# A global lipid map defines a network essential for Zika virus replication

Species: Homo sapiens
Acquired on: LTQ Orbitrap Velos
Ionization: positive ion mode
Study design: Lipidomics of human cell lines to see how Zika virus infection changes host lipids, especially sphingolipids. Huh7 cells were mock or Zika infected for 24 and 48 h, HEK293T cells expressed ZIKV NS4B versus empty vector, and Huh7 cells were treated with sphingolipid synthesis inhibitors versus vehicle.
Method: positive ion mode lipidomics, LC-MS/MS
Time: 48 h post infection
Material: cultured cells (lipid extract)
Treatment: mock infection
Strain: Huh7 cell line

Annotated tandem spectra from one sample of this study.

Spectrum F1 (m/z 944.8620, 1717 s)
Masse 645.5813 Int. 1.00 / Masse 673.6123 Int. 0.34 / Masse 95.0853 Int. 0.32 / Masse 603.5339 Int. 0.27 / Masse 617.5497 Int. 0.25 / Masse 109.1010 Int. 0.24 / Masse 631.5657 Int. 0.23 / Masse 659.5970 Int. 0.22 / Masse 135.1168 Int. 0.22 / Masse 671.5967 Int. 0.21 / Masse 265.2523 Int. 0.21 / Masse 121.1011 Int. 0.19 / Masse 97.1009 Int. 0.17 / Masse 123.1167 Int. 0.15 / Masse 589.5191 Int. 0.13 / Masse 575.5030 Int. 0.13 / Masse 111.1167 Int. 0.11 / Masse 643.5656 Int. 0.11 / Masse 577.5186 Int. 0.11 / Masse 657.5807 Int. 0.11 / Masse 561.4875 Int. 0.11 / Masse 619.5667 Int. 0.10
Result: Level 3: TG 57:3 | C60H110O6 | [M+NH4]+.
Peak formulas, by exact mass: 673.6123 = C44H81O4+; 671.5967 = C44H79O4+; 659.5970 = C43H79O4+; 657.5807 = C43H77O4+; 645.5813 = C42H77O4+; 643.5656 = C42H75O4+; 631.5657 = C41H75O4+; 619.5667 = C40H75O4+; 617.5497 = C40H73O4+; 603.5339 = C39H71O4+; 589.5191 = C38H69O4+; 577.5186 = C37H69O4+; 575.5030 = C37H67O4+; 561.4875 = C36H65O4+; 265.2523 = C18H33O+; 135.1168 = C10H15+; 123.1167 = C9H15+; 121.1011 = C9H13+; 111.1167 = C8H15+; 109.1010 = C8H13+; 97.1009 = C7H13+; 95.0853 = C7H11+

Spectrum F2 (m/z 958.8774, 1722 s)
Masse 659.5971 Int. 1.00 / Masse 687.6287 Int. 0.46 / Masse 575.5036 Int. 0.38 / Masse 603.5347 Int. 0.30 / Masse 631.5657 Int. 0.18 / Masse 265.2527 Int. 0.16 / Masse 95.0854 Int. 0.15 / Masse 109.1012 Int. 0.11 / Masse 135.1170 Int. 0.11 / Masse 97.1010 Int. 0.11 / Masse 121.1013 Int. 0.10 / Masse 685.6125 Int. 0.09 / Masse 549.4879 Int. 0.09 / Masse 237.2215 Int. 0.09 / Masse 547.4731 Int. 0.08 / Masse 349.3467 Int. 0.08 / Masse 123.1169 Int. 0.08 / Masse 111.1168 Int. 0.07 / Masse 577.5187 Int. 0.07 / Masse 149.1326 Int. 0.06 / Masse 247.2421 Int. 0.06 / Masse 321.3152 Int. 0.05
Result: Lipid: TG 58:3 (C61H112O6, [M+NH4]+).
Peak formulas, by exact mass: 687.6287 = C45H83O4+; 685.6125 = C45H81O4+; 659.5971 = C43H79O4+; 631.5657 = C41H75O4+; 603.5347 = C39H71O4+; 577.5187 = C37H69O4+; 575.5036 = C37H67O4+; 549.4879 = C35H65O4+; 547.4731 = C35H63O4+; 349.3467 = C24H45O+; 321.3152 = C22H41O+; 265.2527 = C18H33O+; 247.2421 = C18H31+; 237.2215 = C16H29O+; 149.1326 = C11H17+; 135.1170 = C10H15+; 123.1169 = C9H15+; 121.1013 = C9H13+; 111.1168 = C8H15+; 109.1012 = C8H13+; 97.1010 = C7H13+; 95.0854 = C7H11+

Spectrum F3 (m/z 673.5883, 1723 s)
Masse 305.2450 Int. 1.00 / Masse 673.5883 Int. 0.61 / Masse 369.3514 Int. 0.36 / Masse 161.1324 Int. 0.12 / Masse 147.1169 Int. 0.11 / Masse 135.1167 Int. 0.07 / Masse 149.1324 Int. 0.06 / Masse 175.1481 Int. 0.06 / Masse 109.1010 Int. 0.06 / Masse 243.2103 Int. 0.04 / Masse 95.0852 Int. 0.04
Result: C45H78NaO2+; most likely C45H78O2 as [M+Na]+. No structure assigned. Estimated probability 0.97.
Peak formulas, by exact mass: 673.5883 = C45H78NaO2+ precursor; 369.3514 = C27H45+; 305.2450 = C18H34NaO2+; 243.2103 = C18H27+; 175.1481 = C13H19+; 161.1324 = C12H17+; 149.1324 = C11H17+; 147.1169 = C11H15+; 135.1167 = C10H15+; 109.1010 = C8H13+; 95.0852 = C7H11+

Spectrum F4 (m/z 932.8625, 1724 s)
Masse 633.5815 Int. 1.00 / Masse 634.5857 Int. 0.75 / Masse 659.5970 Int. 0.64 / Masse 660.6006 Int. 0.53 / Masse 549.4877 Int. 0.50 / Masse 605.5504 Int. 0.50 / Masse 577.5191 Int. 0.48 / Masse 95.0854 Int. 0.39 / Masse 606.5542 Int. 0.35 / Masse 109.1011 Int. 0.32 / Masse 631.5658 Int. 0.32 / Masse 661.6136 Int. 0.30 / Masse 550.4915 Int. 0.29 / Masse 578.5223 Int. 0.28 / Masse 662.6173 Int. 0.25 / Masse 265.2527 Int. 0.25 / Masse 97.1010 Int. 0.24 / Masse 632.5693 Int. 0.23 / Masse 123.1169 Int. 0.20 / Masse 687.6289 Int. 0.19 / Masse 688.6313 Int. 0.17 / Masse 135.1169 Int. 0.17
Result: triacylglycerol; TG 56:2; C59H110O6; [M+NH4]+.
Peak formulas, by exact mass: 687.6289 = C45H83O4+; 661.6136 = C43H81O4+; 659.5970 = C43H79O4+; 633.5815 = C41H77O4+; 631.5658 = C41H75O4+; 605.5504 = C39H73O4+; 577.5191 = C37H69O4+; 549.4877 = C35H65O4+; 265.2527 = C18H33O+; 135.1169 = C10H15+; 123.1169 = C9H15+; 109.1011 = C8H13+; 97.1010 = C7H13+; 95.0854 = C7H11+

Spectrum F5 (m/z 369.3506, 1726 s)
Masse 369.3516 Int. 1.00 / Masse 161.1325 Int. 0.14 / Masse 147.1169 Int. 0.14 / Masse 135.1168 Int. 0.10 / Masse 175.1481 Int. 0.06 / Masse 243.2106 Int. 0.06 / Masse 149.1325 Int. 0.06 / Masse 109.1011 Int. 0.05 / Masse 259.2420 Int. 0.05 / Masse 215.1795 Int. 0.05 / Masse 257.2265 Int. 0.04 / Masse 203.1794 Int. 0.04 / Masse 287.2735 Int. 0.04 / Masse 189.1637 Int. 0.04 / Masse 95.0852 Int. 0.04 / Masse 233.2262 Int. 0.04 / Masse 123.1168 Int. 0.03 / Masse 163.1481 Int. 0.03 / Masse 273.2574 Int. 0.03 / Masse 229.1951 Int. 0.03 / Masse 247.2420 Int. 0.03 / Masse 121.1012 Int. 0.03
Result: Ion formula C27H45+; adduct and structure open. Estimated probability 1.00. Possibly an in-source product of F3.
Peak formulas, by exact mass: 369.3516 = C27H45+ precursor; 287.2735 = C21H35+ loss of C6H10; 273.2574 = C20H33+ loss of C7H12; 259.2420 = C19H31+; 257.2265 = C19H29+; 247.2420 = C18H31+; 243.2106 = C18H27+; 233.2262 = C17H29+; 229.1951 = C17H25+; 215.1795 = C16H23+; 203.1794 = C15H23+; 189.1637 = C14H21+; 175.1481 = C13H19+; 163.1481 = C12H19+; 161.1325 = C12H17+; 149.1325 = C11H17+; 147.1169 = C11H15+; 135.1168 = C10H15+; 123.1168 = C9H15+; 121.1012 = C9H13+; 109.1011 = C8H13+; 95.0852 = C7H11+

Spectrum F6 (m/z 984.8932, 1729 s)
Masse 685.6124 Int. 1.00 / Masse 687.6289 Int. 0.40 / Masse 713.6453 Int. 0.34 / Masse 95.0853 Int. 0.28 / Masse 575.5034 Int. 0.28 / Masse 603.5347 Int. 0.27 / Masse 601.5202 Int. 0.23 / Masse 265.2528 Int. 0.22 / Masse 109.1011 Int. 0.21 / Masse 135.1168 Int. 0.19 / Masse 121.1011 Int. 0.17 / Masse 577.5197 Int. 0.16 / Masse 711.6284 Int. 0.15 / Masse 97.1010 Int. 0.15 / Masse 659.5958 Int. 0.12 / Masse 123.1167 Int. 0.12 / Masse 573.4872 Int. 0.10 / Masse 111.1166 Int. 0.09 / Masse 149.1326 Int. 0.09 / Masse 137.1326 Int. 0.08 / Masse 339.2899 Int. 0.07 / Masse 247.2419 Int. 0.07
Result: Level 3: TG 60:4 | C63H114O6 | [M+NH4]+.
Peak formulas, by exact mass: 713.6453 = C47H85O4+; 711.6284 = C47H83O4+; 687.6289 = C45H83O4+; 685.6124 = C45H81O4+; 659.5958 = C43H79O4+; 603.5347 = C39H71O4+; 601.5202 = C39H69O4+; 577.5197 = C37H69O4+; 575.5034 = C37H67O4+; 573.4872 = C37H65O4+; 339.2899 = C21H39O3+; 265.2528 = C18H33O+; 247.2419 = C18H31+; 149.1326 = C11H17+; 137.1326 = C10H17+; 135.1168 = C10H15+; 123.1167 = C9H15+; 121.1011 = C9H13+; 111.1166 = C8H15+; 109.1011 = C8H13+; 97.1010 = C7H13+; 95.0853 = C7H11+

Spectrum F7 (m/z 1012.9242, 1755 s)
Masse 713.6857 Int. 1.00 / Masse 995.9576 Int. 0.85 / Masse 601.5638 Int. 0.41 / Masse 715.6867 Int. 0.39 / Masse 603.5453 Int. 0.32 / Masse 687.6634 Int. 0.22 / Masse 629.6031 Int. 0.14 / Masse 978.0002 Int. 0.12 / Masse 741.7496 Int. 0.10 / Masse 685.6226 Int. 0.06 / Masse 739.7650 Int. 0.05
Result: Ion formula C65H122NO6+; adduct and structure open. Estimated probability 0.99.
Peak formulas, by exact mass: 741.7496 = C51H97O2+; 687.6634 = C46H87O3+

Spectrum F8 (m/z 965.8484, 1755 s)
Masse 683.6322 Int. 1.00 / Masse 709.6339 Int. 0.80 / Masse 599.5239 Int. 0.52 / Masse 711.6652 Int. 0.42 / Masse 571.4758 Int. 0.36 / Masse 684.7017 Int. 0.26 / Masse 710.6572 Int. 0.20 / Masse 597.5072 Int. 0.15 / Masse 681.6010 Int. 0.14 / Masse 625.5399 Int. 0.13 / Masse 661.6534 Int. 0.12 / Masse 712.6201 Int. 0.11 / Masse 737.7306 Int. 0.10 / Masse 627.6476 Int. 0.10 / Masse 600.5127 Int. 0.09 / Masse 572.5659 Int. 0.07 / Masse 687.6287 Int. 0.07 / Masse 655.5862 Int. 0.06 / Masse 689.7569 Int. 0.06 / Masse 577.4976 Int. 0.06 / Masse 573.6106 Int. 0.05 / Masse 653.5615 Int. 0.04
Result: Tentative composition C61H114NaO6+.
Peak formulas, by exact mass: 711.6652 = C48H87O3+; 655.5862 = C40H79O6+; 599.5239 = C36H71O6+; 577.4976 = C38H66NaO2+

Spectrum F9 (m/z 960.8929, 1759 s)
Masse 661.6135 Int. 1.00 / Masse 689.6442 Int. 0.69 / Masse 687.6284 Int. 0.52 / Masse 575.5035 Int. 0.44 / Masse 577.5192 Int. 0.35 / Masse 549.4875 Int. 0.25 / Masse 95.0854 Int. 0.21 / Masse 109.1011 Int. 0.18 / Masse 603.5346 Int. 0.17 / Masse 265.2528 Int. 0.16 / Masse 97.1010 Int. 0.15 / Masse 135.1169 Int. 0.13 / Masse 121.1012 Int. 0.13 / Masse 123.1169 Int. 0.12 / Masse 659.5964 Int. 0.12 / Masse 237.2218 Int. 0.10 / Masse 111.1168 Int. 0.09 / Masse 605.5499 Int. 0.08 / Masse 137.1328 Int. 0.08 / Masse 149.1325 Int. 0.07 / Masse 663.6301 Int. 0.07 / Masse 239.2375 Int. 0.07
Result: triacylglycerol; TG 58:2; C61H114O6; [M+NH4]+. Sum composition; the individual chains are not resolved.
Peak formulas, by exact mass: 689.6442 = C45H85O4+; 687.6284 = C45H83O4+; 663.6301 = C43H83O4+; 661.6135 = C43H81O4+; 659.5964 = C43H79O4+; 605.5499 = C39H73O4+; 603.5346 = C39H71O4+; 577.5192 = C37H69O4+; 575.5035 = C37H67O4+; 549.4875 = C35H65O4+; 265.2528 = C18H33O+; 239.2375 = C16H31O+; 237.2218 = C16H29O+; 149.1325 = C11H17+; 137.1328 = C10H17+; 135.1169 = C10H15+; 123.1169 = C9H15+; 121.1012 = C9H13+; 111.1168 = C8H15+; 109.1011 = C8H13+; 97.1010 = C7H13+; 95.0854 = C7H11+

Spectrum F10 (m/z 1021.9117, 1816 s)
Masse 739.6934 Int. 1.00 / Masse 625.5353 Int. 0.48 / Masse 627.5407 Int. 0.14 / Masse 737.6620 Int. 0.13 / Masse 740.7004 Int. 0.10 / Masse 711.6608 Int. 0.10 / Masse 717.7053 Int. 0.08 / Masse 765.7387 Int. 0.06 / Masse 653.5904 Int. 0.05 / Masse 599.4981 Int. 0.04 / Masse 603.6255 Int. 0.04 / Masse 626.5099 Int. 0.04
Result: Tentative composition C65H122NaO6+.
Peak formulas, by exact mass: 711.6608 = C46H88NaO3+; 625.5353 = C36H74NaO6+; 599.4981 = C37H68NaO4+
